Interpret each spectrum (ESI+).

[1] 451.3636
81.0700	3
85.1013	17 "C6H13+"
89.0598	100
95.0855	4
97.1010	6 "C7H13+"
133.0859	32
177.1123	9
315.1904	6
Interpretation: Ion C24H51O7+, likely [M+H]+ of C24H50O7; structure open. Class: Organooxygen compounds. RT = 396 s.
Ranked candidates for C24H50O7 [M+H]+: 0.30 Hexaethylene glycol monododecyl ether, CCCCCCCCCCCCOCCOCCOCCOCCOCCOCCO; 0.70 none of these

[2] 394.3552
85.1013	39 "C6H13+"
87.0441	22 "C4H7O2+"
89.0598	100
103.0390	19 "C4H7O3+"
103.0754	7 "C5H11O2+"
107.0703	7 "C4H11O3+"
133.0859	48
147.1016	6 "C7H15O3+"
151.0962	8 "C6H15O4+"
163.0966	17 "C7H15O4+"
177.1124	9
195.1226	58 "C8H19O5+"
209.1024	3
377.3267	52 "C21H45O5+ (loss of NH3)"
Interpretation: Ion C21H48NO5+, likely [M+NH4]+ of C21H44O5; structure open. Class: Organooxygen compounds. RT = 397 s.
Ranked candidates for C21H44O5 [M+NH4]+: 0.39 2-[2-[2-(2-tridecoxyethoxy)ethoxy]ethoxy]ethanol, CCCCCCCCCCCCCOCCOCCOCCOCCO; 0.11 2-[2-[2-[2-(11-methyldodecoxy)ethoxy]ethoxy]ethoxy]ethanol, CC(C)CCCCCCCCCCOCCOCCOCCOCCO; 0.03 CCCCCCCCCC(C)CCOCCOCCOCCOCCO (in silico); 0.47 none of these

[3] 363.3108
85.1013	17 "C6H13+"
89.0598	100
107.0703	4 "C4H11O3+"
133.0859	26
151.0966	4
177.1121	4
195.1227	10 "C8H19O5+"
363.3159	4
Interpretation: Composition C20H43O5+; not identified further. Class: Organooxygen compounds. RT = 398 s

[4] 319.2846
85.1013	20 "C6H13+"
89.0598	100
107.0702	4 "C4H11O3+"
133.0858	16
151.0965	21 "C6H15O4+"
Interpretation: [M+H]+ of C18H38O4. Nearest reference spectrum Triethylene Glycol Monododecyl Ether, CCCCCCCCCCCCOCCOCCOCCO; the fit is partial, so an isomer is as likely. The spectrum does not place double bonds or branches. RT = 399 s

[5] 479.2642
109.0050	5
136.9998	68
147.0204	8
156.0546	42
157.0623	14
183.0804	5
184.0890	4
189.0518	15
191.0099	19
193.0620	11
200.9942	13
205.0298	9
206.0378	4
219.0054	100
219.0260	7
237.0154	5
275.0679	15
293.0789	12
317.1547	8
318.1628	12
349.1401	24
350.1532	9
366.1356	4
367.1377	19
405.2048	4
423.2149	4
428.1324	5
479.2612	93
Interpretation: Not annotated. RT = 399 s

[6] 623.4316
81.0703	13 "C6H9+"
93.0699	12 "C7H9+"
95.0855	20 "C7H11+"
105.0698	15 "C8H9+"
107.0857	18 "C8H11+"
109.1008	7 "C8H13+"
119.0855	20 "C9H11+"
121.1009	9 "C9H13+"
123.1167	12 "C9H15+"
133.1009	11 "C10H13+"
137.1325	15 "C10H17+"
145.1014	9 "C11H13+"
155.1432	10 "C10H19O+"
159.0805	7 "C11H11O+"
171.1169	7 "C13H15+"
173.0960	10 "C12H13O+"
173.1327	7 "C13H17+"
175.1486	13 "C13H19+"
189.1634	10 "C14H21+"
229.1598	8
241.1569	8
253.1586	8 "C18H21O+"
281.1899	8 "C20H25O+"
361.2556	7
417.3170	9 "C30H41O+"
435.3246	20 "C30H43O2+"
605.4200	21 "C39H57O5+ (loss of H2O)"
623.4308	100 "precursor"
Interpretation: Composition C39H59O6+; not identified further. RT = 404 s

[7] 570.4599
85.1013	17 "C6H13+"
87.0441	5 "C4H7O2+"
89.0598	100 "C4H9O2+"
97.1008	4 "C7H13+"
117.0910	4 "C6H13O2+"
133.0860	43 "C6H13O3+"
177.1123	12 "C8H17O4+"
271.2632	4 "C17H35O2+"
553.4330	8 "C29H61O9+ (loss of NH3)"
Interpretation: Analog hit: Polidocanol | CCCCCCCCCCCCOCCOCCOCCOCCOCCOCCOCCOCCOCCO | [M+NH4]+ | delta -30.0106 | -CH2O. Formula C29H60O9, [M+NH4]+. The formula is firmer than the structure. RT = 412 s

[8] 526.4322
85.1014	17 "C6H13+"
87.0441	4 "C4H7O2+"
89.0598	100
97.1013	4
117.0911	4
133.0859	44
177.1121	12
271.2632	5 "C17H35O2+"
315.2894	3
327.2018	9 "C14H31O8+"
509.4043	15 "C27H57O8+ (loss of NH3)"
Interpretation: Ion C27H60NO8+, likely [M+NH4]+ of C27H56O8; structure open. Class: Organooxygen compounds. RT = 415 s.
Ranked candidates for C27H56O8 [M+NH4]+: 0.19 CCCCCCCCCCCCCOCCOCCOCCOCCOCCOCCOCCO; 0.10 CCCCCCCCCCCC(C)OCCOCCOCCOCCOCCOCCOCCO (in silico); 0.71 none of these

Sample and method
Source given for the study: Homo sapiens
MS platform: Q Exactive
Preparation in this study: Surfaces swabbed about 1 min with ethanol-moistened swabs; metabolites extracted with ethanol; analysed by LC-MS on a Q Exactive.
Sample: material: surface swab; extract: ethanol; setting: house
Study: Homechem LCMS data
Accession: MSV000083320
